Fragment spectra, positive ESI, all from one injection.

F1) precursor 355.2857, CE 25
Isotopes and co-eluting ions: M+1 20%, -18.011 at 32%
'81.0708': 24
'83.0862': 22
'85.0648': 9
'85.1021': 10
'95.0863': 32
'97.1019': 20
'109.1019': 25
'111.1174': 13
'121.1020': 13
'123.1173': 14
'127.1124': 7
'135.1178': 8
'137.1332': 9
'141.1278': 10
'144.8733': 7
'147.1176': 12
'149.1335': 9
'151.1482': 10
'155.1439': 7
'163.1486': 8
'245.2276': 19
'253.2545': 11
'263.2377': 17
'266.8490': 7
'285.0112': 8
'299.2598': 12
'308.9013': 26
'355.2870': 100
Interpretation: The ion is C21H39O4+. (p = 0.99). Retention time: 6.1 min.
Annotated peaks: 81.0708 C6H9+; 83.0862 C6H11+; 85.0648 C5H9O+; 85.1021 C6H13+; 95.0863 C7H11+; 97.1019 C7H13+; 109.1019 C8H13+; 111.1174 C8H15+; 123.1173 C9H15+; 127.1124 C8H15O+; 135.1178 C10H15+; 137.1332 C10H17+; 141.1278 C9H17O+; 147.1176 C11H15+; 149.1335 C11H17+; 155.1439 C10H19O+; 163.1486 C12H19+; 245.2276 C18H29+; 253.2545 C17H33O+; 299.2598 C18H35O3+ (loss of C3H4O); 355.2870 precursor

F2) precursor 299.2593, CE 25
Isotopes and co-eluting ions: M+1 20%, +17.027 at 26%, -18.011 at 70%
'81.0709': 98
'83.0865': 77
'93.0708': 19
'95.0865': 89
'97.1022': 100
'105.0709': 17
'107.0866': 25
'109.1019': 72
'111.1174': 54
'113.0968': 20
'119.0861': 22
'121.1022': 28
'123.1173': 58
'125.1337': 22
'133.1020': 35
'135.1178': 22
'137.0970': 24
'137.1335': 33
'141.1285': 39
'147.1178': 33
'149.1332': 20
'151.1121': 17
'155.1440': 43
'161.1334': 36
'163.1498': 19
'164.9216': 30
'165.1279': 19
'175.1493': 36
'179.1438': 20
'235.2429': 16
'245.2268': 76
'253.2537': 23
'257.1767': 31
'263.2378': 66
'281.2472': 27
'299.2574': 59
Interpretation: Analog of FA 18:2; mass difference +18.0106, +H2O. Ion formula C18H35O3+. Likely change: water added: a hydrated form, or a less dehydrated ion of the same compound. The scaffold is a hypothesis. Retention time: 6.1 min.
Annotated peaks: 81.0709 C6H9+; 83.0865 C6H11+; 93.0708 C7H9+; 95.0865 C7H11+; 97.1022 C7H13+; 105.0709 C8H9+; 107.0866 C8H11+; 109.1019 C8H13+; 111.1174 C8H15+; 113.0968 C7H13O+; 119.0861 C9H11+; 123.1173 C9H15+; 125.1337 C9H17+; 133.1020 C10H13+; 135.1178 C10H15+; 137.0970 C9H13O+; 137.1335 C10H17+; 141.1285 C9H17O+; 147.1178 C11H15+; 149.1332 C11H17+; 151.1121 C10H15O+; 155.1440 C10H19O+; 161.1334 C12H17+; 163.1498 C12H19+; 299.2574 precursor

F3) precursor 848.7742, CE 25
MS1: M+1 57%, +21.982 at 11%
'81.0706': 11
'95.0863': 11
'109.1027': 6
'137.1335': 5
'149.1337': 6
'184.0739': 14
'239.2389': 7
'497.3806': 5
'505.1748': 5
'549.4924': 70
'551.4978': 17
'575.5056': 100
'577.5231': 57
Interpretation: Lipid: TG 50:2 (C53H98O6, [M+NH4]+). Retention time: 6.0 min.
Annotated peaks: 81.0706 C6H9+; 95.0863 C7H11+; 109.1027 C8H13+; 137.1335 C10H17+; 149.1337 C11H17+; 239.2389 C16H31O+; 549.4924 C35H65O4+; 577.5231 C37H69O4+

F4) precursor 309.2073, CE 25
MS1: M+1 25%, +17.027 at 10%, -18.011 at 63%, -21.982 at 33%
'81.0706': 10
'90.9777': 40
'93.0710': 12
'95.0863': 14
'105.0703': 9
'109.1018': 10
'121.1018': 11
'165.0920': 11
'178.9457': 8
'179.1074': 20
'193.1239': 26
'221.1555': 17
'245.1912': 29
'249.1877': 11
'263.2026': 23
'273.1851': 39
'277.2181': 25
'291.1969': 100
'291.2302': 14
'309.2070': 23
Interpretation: The ion is C18H29O4+. (p = 0.98). Retention time: 6.0 min.
Annotated peaks: 81.0706 C6H9+; 93.0710 C7H9+; 95.0863 C7H11+; 105.0703 C8H9+; 109.1018 C8H13+; 165.0920 C10H13O2+; 179.1074 C11H15O2+; 193.1239 C12H17O2+; 221.1555 C14H21O2+ (loss of C4H8O2); 245.1912 C17H25O+ (loss of CH2O2 + H2O); 249.1877 C16H25O2+ (loss of C2H4O2); 263.2026 C17H27O2+ (loss of CH2O2); 291.1969 C18H27O3+ (loss of H2O); 309.2070 precursor

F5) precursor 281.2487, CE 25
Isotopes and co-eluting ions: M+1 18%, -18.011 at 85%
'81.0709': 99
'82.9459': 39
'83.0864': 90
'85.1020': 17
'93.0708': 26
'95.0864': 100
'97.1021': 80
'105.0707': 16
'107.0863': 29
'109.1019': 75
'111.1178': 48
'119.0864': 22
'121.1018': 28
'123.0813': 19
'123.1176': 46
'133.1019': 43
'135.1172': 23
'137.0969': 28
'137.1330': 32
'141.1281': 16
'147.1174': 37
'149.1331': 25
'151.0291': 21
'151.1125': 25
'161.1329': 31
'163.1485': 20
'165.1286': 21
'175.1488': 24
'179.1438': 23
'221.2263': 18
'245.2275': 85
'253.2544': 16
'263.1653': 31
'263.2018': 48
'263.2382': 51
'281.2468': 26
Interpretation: The ion is C18H33O2+. Class: Fatty Acyls. (p = 1.00). Retention time: 6.0 min.
Annotated peaks: 81.0709 C6H9+; 83.0864 C6H11+; 85.1020 C6H13+; 93.0708 C7H9+; 95.0864 C7H11+; 97.1021 C7H13+; 105.0707 C8H9+; 107.0863 C8H11+; 109.1019 C8H13+; 111.1178 C8H15+; 119.0864 C9H11+; 123.0813 C8H11O+; 123.1176 C9H15+; 133.1019 C10H13+; 135.1172 C10H15+; 137.0969 C9H13O+; 137.1330 C10H17+; 141.1281 C9H17O+; 147.1174 C11H15+; 149.1331 C11H17+; 151.1125 C10H15O+; 165.1286 C11H17O+; 179.1438 C12H19O+; 245.2275 C18H29+ (loss of 2 H2O); 253.2544 C17H33O+ (loss of CO); 263.2382 C18H31O+ (loss of H2O); 281.2468 precursor

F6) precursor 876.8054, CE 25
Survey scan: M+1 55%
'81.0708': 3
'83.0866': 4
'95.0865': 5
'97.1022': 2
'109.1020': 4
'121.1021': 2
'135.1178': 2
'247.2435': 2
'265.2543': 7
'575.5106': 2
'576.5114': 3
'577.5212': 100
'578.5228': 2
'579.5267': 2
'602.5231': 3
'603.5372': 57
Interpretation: Lipid: TG 52:2 (C55H102O6, [M+NH4]+). Retention time: 6.0 min.
Annotated peaks: 95.0865 C7H11+; 265.2543 C18H33O+

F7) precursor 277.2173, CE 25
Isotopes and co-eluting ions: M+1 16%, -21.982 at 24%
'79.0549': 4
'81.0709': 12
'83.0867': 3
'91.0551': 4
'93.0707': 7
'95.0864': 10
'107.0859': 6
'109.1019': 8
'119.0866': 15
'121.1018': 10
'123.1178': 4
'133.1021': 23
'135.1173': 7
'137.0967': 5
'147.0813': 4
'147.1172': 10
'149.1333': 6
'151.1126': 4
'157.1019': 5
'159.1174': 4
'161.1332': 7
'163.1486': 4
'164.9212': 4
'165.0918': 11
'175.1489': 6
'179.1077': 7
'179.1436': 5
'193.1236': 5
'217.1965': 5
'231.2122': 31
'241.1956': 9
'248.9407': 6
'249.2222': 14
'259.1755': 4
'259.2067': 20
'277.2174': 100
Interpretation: The ion is C18H29O2+. May be an in-source fragment. (p = 1.00). Retention time: 6.1 min.
Annotated peaks: 79.0549 C6H7+; 81.0709 C6H9+; 83.0867 C6H11+; 91.0551 C7H7+; 93.0707 C7H9+; 95.0864 C7H11+; 107.0859 C8H11+; 109.1019 C8H13+; 119.0866 C9H11+; 123.1178 C9H15+; 133.1021 C10H13+; 135.1173 C10H15+; 137.0967 C9H13O+; 147.0813 C10H11O+; 147.1172 C11H15+; 149.1333 C11H17+; 151.1126 C10H15O+; 159.1174 C12H15+; 161.1332 C12H17+; 163.1486 C12H19+; 165.0918 C10H13O2+; 175.1489 C13H19+; 179.1077 C11H15O2+ (loss of C7H14); 179.1436 C12H19O+ (loss of C6H10O); 193.1236 C12H17O2+ (loss of C6H12); 217.1965 C16H25+ (loss of C2H4O2); 231.2122 C17H27+ (loss of CH2O2); 277.2174 precursor

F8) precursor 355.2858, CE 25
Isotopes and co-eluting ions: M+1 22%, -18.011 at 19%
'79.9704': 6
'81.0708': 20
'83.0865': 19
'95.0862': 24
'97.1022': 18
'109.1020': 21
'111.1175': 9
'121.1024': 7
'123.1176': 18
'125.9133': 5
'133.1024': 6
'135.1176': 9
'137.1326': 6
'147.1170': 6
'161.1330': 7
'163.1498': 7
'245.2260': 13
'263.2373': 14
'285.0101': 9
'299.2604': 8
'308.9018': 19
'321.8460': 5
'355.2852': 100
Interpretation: The ion is C21H39O4+. (p = 0.99). Retention time: 6.0 min.
Annotated peaks: 81.0708 C6H9+; 83.0865 C6H11+; 95.0862 C7H11+; 97.1022 C7H13+; 109.1020 C8H13+; 111.1175 C8H15+; 123.1176 C9H15+; 133.1024 C10H13+; 135.1176 C10H15+; 137.1326 C10H17+; 161.1330 C12H17+; 163.1498 C12H19+; 299.2604 C18H35O3+ (loss of C3H4O); 355.2852 precursor

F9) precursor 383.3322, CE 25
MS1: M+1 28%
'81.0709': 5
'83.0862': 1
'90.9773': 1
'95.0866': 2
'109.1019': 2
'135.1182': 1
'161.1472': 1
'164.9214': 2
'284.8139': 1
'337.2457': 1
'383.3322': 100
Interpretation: The ion is C27H43O+. Class: Steroids and steroid derivatives. (p = 0.99). Retention time: 6.0 min.
Possible structures (probability): 3,5-cholestadien-7-one, CC(C)CCCC(C)C1CCC2C3C(=O)C=C4C=CCCC4(C)C3CCC12C as [M+H]+: 0.20; CC(C)CCCC(C)C1CCC2C3=CC=C4CC(=O)CCC4(C)C3CCC21C as [M+H]+: 0.12; 7-Oxocholesterol, CC(C)CCCC(C)C1CCC2C3C(=O)C=C4CC(O)CCC4(C)C3CCC12C as [M+H-H2O]+: 0.06; CC(C)CCCC(C)C1CCC2C3C(C=O)=C4C=CCCC4(C)C3CCC12C as [M+H]+: 0.05; CC(C)CCCC(C)C1CCC2C3CC(=O)C4=CC=CCC4(C)C3CCC12C as [M+H]+: 0.03; other: 0.54
Annotated peaks: 81.0709 C6H9+; 83.0862 C6H11+; 95.0866 C7H11+; 109.1019 C8H13+; 135.1182 C10H15+; 383.3322 precursor

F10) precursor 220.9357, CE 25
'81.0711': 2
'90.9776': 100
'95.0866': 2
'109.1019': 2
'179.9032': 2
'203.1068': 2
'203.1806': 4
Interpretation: Unknown. Retention time: 6.0 min.

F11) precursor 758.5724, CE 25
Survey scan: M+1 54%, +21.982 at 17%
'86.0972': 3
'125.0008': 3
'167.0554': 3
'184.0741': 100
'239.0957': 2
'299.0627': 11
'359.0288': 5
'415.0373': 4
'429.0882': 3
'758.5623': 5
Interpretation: phosphatidylcholine; PC 34:2; C42H80NO8P; [M+H]+. Retention time: 6.1 min.
Annotated peaks: 184.0741 C5H15NO4P+

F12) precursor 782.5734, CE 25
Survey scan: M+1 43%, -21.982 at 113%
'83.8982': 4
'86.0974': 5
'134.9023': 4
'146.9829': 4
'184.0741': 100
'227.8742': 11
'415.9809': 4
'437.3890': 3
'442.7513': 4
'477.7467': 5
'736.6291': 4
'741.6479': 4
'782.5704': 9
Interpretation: The ion is C42H82NNaO8P+. Class: Glycerophospholipids. This ion alone may not settle the call. (p = 0.95). Retention time: 5.9 min.
Annotated peaks: 86.0974 C5H12N+; 782.5704 precursor

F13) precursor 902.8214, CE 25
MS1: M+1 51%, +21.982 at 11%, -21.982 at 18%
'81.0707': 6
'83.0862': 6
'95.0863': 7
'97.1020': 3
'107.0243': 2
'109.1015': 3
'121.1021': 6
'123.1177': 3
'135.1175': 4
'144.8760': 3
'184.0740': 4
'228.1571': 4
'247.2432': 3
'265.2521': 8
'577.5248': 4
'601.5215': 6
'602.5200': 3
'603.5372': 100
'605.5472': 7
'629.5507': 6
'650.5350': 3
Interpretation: Lipid: TG 54:3 (C57H104O6, [M+NH4]+). Retention time: 6.0 min.
Annotated peaks: 81.0707 C6H9+; 83.0862 C6H11+; 95.0863 C7H11+

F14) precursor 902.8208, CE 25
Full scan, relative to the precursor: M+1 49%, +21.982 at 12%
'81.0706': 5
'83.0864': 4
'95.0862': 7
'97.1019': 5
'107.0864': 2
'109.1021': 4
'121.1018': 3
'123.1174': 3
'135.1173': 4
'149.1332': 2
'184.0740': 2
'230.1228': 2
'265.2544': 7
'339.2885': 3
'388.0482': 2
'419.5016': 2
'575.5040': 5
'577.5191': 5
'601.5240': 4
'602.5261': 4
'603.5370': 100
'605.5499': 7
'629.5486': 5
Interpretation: triacylglycerol; TG 54:3; C57H104O6; [M+NH4]+. Retention time: 6.1 min.
Annotated peaks: 81.0706 C6H9+; 83.0864 C6H11+; 95.0862 C7H11+; 97.1019 C7H13+; 109.1021 C8H13+; 135.1173 C10H15+; 265.2544 C18H33O+; 601.5240 C39H69O4+

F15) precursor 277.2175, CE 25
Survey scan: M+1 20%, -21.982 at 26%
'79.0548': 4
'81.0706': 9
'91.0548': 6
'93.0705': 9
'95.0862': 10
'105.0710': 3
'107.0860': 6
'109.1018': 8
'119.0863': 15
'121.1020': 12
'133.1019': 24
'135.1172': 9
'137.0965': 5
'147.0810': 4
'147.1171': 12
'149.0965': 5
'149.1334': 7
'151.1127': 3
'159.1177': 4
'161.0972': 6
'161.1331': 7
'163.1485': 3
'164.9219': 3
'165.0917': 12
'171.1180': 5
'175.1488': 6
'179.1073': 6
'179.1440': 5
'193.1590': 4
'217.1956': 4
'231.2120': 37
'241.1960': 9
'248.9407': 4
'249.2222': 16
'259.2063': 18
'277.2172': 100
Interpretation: The ion is C18H29O2+. (p = 1.00). Retention time: 6.0 min.
Annotated peaks: 79.0548 C6H7+; 81.0706 C6H9+; 91.0548 C7H7+; 93.0705 C7H9+; 95.0862 C7H11+; 105.0710 C8H9+; 107.0860 C8H11+; 109.1018 C8H13+; 119.0863 C9H11+; 133.1019 C10H13+; 135.1172 C10H15+; 137.0965 C9H13O+; 147.0810 C10H11O+; 147.1171 C11H15+; 149.0965 C10H13O+; 149.1334 C11H17+; 151.1127 C10H15O+; 159.1177 C12H15+; 161.0972 C11H13O+; 161.1331 C12H17+; 165.0917 C10H13O2+; 175.1488 C13H19+; 179.1073 C11H15O2+ (loss of C7H14); 179.1440 C12H19O+ (loss of C6H10O); 231.2120 C17H27+ (loss of CH2O2); 277.2172 precursor

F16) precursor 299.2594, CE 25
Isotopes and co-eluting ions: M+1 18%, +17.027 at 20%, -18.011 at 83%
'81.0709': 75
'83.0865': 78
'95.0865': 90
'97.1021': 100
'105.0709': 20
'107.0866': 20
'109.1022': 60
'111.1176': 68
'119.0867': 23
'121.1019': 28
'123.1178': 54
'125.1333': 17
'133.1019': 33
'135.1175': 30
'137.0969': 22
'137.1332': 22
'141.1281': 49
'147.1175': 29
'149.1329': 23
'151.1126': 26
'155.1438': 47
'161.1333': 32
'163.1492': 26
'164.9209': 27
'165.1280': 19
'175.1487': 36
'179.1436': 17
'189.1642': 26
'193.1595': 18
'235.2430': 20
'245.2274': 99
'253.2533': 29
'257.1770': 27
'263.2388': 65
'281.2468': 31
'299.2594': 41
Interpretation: The ion is C18H35O3+. (p = 1.00). Retention time: 6.0 min.
Annotated peaks: 81.0709 C6H9+; 83.0865 C6H11+; 95.0865 C7H11+; 97.1021 C7H13+; 105.0709 C8H9+; 107.0866 C8H11+; 109.1022 C8H13+; 111.1176 C8H15+; 119.0867 C9H11+; 123.1178 C9H15+; 125.1333 C9H17+; 133.1019 C10H13+; 135.1175 C10H15+; 137.0969 C9H13O+; 137.1332 C10H17+; 141.1281 C9H17O+; 147.1175 C11H15+; 149.1329 C11H17+; 151.1126 C10H15O+; 155.1438 C10H19O+; 161.1333 C12H17+; 163.1492 C12H19+; 245.2274 C18H29+ (loss of 3 H2O); 263.2388 C18H31O+ (loss of 2 H2O); 299.2594 precursor

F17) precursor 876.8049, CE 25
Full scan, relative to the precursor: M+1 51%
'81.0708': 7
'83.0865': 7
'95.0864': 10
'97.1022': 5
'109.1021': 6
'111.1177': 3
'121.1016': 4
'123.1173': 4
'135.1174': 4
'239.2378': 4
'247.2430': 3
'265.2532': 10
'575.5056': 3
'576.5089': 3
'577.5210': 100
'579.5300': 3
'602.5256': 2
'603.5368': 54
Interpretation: triacylglycerol; TG 52:2; C55H102O6; [M+NH4]+. Retention time: 6.1 min.
Annotated peaks: 81.0708 C6H9+; 83.0865 C6H11+; 95.0864 C7H11+; 97.1022 C7H13+; 109.1021 C8H13+

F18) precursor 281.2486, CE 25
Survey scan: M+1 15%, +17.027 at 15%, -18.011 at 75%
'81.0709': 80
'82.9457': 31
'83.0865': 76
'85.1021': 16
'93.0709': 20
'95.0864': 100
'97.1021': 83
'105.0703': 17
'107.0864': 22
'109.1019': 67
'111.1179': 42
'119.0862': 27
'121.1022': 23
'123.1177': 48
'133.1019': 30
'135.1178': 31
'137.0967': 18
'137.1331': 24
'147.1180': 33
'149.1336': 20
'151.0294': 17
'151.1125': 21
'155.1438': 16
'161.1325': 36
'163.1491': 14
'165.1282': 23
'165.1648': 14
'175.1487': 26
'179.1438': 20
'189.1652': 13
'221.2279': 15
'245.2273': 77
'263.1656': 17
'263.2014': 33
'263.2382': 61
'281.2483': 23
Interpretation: The ion is C18H33O2+. Class: Fatty Acyls. (p = 1.00). Retention time: 6.1 min.
Annotated peaks: 81.0709 C6H9+; 83.0865 C6H11+; 85.1021 C6H13+; 93.0709 C7H9+; 95.0864 C7H11+; 97.1021 C7H13+; 105.0703 C8H9+; 107.0864 C8H11+; 109.1019 C8H13+; 111.1179 C8H15+; 119.0862 C9H11+; 123.1177 C9H15+; 133.1019 C10H13+; 135.1178 C10H15+; 137.0967 C9H13O+; 137.1331 C10H17+; 147.1180 C11H15+; 149.1336 C11H17+; 151.1125 C10H15O+; 155.1438 C10H19O+; 163.1491 C12H19+; 165.1282 C11H17O+; 165.1648 C12H21+; 179.1438 C12H19O+; 221.2279 C16H29+ (loss of C2H4O2); 263.2382 C18H31O+ (loss of H2O); 281.2483 precursor

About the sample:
Organism: Mus musculus
Instrument: Thermo Q Exactive Plus Orbitrap
Study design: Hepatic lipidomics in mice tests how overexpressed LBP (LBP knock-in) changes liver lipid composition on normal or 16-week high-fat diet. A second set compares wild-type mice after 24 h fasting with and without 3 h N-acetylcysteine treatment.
Method: positive mode, reversed phase C18
Time: 16 weeks
Treatment: high-fat diet
Material: liver
Genotype: LBP overexpression knock-in (LBP KI/KI)
Study: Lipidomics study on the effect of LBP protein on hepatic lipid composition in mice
